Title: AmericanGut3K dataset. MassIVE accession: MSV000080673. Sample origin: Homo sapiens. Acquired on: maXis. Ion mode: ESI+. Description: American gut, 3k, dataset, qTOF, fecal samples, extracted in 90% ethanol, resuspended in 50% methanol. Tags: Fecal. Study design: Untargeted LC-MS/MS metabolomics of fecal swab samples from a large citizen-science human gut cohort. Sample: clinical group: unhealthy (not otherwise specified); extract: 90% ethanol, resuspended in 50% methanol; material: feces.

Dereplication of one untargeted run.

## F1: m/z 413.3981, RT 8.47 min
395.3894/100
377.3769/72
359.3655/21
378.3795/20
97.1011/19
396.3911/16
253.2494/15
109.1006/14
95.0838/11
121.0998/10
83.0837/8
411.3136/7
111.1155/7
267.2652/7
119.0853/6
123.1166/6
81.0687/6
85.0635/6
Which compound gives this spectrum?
C26H53O3+; most likely C26H52O3 as [M+H]+. No structure assigned. Likely class: Fatty Acyls.
Peak formulas, by exact mass: 395.3894 C26H51O2+ (loss of H2O); 377.3769 C26H49O+ (loss of 2 H2O); 359.3655 C26H47+ (loss of 3 H2O); 123.1166 C9H15+; 119.0853 C9H11+; 109.1006 C8H13+; 97.1011 C7H13+; 81.0687 C6H9+

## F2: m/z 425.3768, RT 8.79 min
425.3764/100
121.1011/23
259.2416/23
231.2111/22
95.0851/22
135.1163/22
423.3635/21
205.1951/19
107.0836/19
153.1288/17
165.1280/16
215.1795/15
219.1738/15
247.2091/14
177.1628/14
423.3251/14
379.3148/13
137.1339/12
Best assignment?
Composition C30H49O+; not identified further.
Chance of each structure for C30H48O [M+H]+: Glutinone, CC1(C)CCC2(C)CCC3(C)C4CC=C5C(CCC(=O)C5(C)C)C4(C)CCC3(C)C2C1 (0.06); CC(C)C1CCC2C1(C)CCC1(C)C3CC=C4C(CCC(=O)C4(C)C)C3(C)CCC21C (0.04); fridel-1-en-3-one, CC1C(=O)C=CC2C1(C)CCC1C2(C)CCC2(C)C3CC(C)(C)CCC3(C)CCC12C (0.03); other (0.87)
Peak formulas, by exact mass: 425.3764 C30H49O+ (precursor); 259.2416 C19H31+; 231.2111 C17H27+; 219.1738 C15H23O+; 215.1795 C16H23+; 205.1951 C15H25+; 177.1628 C13H21+; 165.1280 C11H17O+; 135.1163 C10H15+; 121.1011 C9H13+; 95.0851 C7H11+

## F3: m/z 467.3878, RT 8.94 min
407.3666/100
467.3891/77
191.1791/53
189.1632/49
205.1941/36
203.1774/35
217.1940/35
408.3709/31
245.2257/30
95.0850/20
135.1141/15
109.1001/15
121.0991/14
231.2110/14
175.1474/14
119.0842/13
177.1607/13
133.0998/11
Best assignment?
Composition C32H51O2+; not identified further. Likely class: Prenol lipids.
Peak formulas, by exact mass: 467.3891 C32H51O2+ (precursor); 407.3666 C30H47+ (loss of C2H4O2); 245.2257 C18H29+; 231.2110 C17H27+; 217.1940 C16H25+; 205.1941 C15H25+; 191.1791 C14H23+; 189.1632 C14H21+; 175.1474 C13H19+; 119.0842 C9H11+; 109.1001 C8H13+; 95.0850 C7H11+

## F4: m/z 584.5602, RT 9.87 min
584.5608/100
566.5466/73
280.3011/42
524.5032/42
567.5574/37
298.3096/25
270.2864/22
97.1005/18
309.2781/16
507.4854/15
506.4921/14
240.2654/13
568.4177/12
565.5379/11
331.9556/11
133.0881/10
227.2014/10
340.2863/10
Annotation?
Composition C36H74NO4+; not identified further.
Peak formulas, by exact mass: 584.5608 C36H74NO4+ (precursor); 566.5466 C36H72NO3+ (loss of H2O); 524.5032 C33H66NO3+ (loss of C3H8O); 506.4921 C33H64NO2+ (loss of C3H10O2); 309.2781 C20H37O2+; 298.3096 C19H40NO+; 280.3011 C19H38N+; 227.2014 C14H27O2+; 97.1005 C7H13+
